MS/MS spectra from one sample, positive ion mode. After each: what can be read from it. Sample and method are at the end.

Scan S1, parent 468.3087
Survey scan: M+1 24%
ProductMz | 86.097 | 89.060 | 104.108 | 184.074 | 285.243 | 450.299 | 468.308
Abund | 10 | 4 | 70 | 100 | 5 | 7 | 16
label | C5H12N+ | C4H9O2+ | C5H14NO+ | C5H15NO4P+ | C17H33O3+ | C22H45NO6P+ | precursor
Assignment: Lipid: LPC 14:0 (C22H46NO7P, [M+H]+). Retention 142 s.

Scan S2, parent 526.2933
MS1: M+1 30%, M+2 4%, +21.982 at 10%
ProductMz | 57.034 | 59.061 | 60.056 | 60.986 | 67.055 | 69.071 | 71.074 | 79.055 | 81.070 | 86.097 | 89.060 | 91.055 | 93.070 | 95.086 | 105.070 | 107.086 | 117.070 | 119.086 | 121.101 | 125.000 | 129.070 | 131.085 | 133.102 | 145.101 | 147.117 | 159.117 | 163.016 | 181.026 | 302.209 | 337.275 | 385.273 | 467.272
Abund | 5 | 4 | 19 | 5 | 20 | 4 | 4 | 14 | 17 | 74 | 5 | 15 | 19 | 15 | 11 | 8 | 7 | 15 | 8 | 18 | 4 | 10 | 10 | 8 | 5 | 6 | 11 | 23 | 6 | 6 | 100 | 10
label | C3H5O+ | - | - | - | C5H7+ | C5H9+ | - | C6H7+ | C6H9+ | - | - | C7H7+ | C7H9+ | C7H11+ | C8H9+ | C8H11+ | C9H9+ | C9H11+ | C9H13+ | - | C10H9+ | C10H11+ | C10H13+ | C11H13+ | C11H15+ | C12H15+ | C5H8O4P+ | C5H10O5P+ | - | C21H37O3+ | - | -
Assignment: lysophosphatidylethanolamine; LPE 22:6; C27H44NO7P; [M+H]+. Retention 146 s.

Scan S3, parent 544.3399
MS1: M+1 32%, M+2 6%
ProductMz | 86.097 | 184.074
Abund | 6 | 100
label | C5H12N+ | C5H15NO4P+
Assignment: Lipid: LPC 20:4 (C28H50NO7P, [M+H]+). Retention 142 s.

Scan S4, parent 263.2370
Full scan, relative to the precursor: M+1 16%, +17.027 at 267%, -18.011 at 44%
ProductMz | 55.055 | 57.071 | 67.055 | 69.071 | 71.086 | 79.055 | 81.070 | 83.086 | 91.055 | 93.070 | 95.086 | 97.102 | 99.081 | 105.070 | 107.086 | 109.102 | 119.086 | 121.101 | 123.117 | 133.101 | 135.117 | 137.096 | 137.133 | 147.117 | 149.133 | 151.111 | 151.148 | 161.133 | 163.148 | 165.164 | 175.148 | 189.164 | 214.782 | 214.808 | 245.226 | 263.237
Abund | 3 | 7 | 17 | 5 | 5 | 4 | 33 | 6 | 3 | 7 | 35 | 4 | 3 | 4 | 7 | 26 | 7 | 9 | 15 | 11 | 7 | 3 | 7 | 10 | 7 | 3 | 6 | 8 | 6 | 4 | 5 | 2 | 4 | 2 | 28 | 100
label | C4H7+ | C4H9+ | C5H7+ | C5H9+ | C5H11+ | C6H7+ | C6H9+ | C6H11+ | C7H7+ | C7H9+ | C7H11+ | C7H13+ | C6H11O+ | C8H9+ | C8H11+ | C8H13+ | C9H11+ | C9H13+ | C9H15+ | C10H13+ | C10H15+ | C9H13O+ | C10H17+ | C11H15+ | C11H17+ | C10H15O+ | C11H19+ | C12H17+ | C12H19+ | C12H21+ | C13H19+ | C14H21+ | - | - | C18H29+ | precursor
Assignment: Composition C18H31O+; not identified further. Likely class: Fatty Acyls. Retention 149 s.

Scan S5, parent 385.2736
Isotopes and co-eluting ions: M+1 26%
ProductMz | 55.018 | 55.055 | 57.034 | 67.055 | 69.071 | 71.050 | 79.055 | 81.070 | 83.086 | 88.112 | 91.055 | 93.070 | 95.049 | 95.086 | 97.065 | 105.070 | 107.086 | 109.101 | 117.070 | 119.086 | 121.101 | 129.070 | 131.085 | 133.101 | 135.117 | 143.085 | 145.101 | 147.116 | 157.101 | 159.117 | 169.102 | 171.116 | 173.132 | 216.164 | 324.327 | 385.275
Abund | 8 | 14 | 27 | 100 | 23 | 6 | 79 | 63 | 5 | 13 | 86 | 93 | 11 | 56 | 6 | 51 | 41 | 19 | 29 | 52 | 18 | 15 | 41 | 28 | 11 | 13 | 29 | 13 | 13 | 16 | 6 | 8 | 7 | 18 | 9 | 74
label | C3H3O+ | C4H7+ | C3H5O+ | C5H7+ | C5H9+ | C4H7O+ | C6H7+ | C6H9+ | C6H11+ | - | C7H7+ | C7H9+ | C6H7O+ | C7H11+ | C6H9O+ | C8H9+ | C8H11+ | C8H13+ | C9H9+ | C9H11+ | C9H13+ | C10H9+ | C10H11+ | C10H13+ | C10H15+ | - | C11H13+ | C11H15+ | C12H13+ | C12H15+ | C13H13+ | - | C13H17+ | - | - | precursor
Assignment: Composition C25H37O3+; not identified further. Retention 148 s.

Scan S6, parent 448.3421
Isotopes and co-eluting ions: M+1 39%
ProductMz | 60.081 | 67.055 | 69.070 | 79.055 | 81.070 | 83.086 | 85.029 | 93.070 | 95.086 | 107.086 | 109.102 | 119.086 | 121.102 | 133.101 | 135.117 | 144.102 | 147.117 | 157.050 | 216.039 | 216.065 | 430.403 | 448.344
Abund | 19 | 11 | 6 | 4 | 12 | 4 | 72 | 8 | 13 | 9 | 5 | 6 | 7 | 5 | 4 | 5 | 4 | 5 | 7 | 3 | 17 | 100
label | C3H10N+ | C5H7+ | C5H9+ | C6H7+ | C6H9+ | C6H11+ | C4H5O2+ | C7H9+ | C7H11+ | C8H11+ | C8H13+ | C9H11+ | C9H13+ | C10H13+ | C10H15+ | C7H14NO2+ | C11H15+ | C7H9O4+ | - | - | - | precursor
Assignment: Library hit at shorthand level: CAR 20:4 | C27H45NO4 | [M+H]+. The chain is known only by its carbons and double bonds. Class: acylcarnitine. Retention 139 s.

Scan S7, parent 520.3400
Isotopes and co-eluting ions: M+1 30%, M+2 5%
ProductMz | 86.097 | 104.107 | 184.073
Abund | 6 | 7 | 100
label | C5H12N+ | C5H14NO+ | C5H15NO4P+
Assignment: lysophosphatidylcholine; LPC 18:2; C26H50NO7P; [M+H]+. Retention 150 s.

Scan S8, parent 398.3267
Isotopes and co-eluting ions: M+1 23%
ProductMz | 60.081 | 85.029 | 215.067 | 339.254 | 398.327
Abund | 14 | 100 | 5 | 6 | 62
label | C3H10N+ | C4H5O2+ | - | C20H35O4+ | precursor
Assignment: acylcarnitine; CAR 16:1; C23H43NO4; [M+H]+. Retention 145 s.

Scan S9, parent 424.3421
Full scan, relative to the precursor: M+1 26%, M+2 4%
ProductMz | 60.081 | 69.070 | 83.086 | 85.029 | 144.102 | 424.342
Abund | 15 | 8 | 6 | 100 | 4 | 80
label | C3H10N+ | C5H9+ | C6H11+ | C4H5O2+ | C7H14NO2+ | precursor
Assignment: Composition C25H46NO4+; not identified further. Likely class: Fatty Acyls. Retention 150 s.

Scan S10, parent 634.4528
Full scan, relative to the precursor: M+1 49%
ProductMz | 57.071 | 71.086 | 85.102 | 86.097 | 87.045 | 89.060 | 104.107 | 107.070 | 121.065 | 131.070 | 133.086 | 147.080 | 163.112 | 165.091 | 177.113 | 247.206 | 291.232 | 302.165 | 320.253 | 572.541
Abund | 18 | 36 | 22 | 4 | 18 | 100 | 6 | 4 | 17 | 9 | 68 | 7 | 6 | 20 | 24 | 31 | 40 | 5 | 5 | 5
label | C4H9+ | C5H11+ | C6H13+ | - | C4H7O2+ | C4H9O2+ | - | C4H11O3+ | C8H9O+ | C6H11O3+ | C6H13O3+ | C10H11O+ | C11H15O+ | C10H13O2+ | C8H17O4+ | C17H27O+ | C19H31O2+ | - | - | -
Assignment: Composition C33H64NO10+; not identified further. Retention 149 s.

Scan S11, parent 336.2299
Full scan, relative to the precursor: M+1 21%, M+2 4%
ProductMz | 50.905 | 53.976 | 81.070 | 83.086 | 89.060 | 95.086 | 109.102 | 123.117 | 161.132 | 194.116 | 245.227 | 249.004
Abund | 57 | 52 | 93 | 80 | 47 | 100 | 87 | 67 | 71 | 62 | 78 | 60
label | - | - | C6H9+ | C6H11+ | - | C7H11+ | C8H13+ | C9H15+ | - | - | C18H29+ | -
Assignment: Composition C18H35KNO2+; not identified further. Likely class: Fatty Acyls. Another ion of the same compound would help confirm this. Retention 149 s.

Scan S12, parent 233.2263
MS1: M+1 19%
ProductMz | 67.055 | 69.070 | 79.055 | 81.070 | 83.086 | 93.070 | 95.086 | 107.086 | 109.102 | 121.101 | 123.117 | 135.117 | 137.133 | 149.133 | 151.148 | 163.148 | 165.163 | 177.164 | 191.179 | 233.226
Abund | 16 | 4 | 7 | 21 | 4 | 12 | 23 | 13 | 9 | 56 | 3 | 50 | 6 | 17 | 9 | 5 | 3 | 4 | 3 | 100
label | C5H7+ | C5H9+ | C6H7+ | C6H9+ | C6H11+ | C7H9+ | C7H11+ | C8H11+ | C8H13+ | C9H13+ | C9H15+ | C10H15+ | C10H17+ | C11H17+ | C11H19+ | C12H19+ | C12H21+ | C13H21+ | - | precursor
Assignment: Composition C17H29+; not identified further. Retention 138 s.

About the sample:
Organism or sample type: Mus musculus
Mass spectrometer: Thermo Q Exactive HF-X Orbitrap
Method: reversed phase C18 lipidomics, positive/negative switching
Material: liver
Extract: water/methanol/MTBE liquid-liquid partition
Strain: C57BL/6J
Genotype: wild type
Sample: experimental factor(s): p53 +/+
Title: p53 K316P mutation results in increased liver triglyceride levels and increased rates of de novo lipogenesis.
Repository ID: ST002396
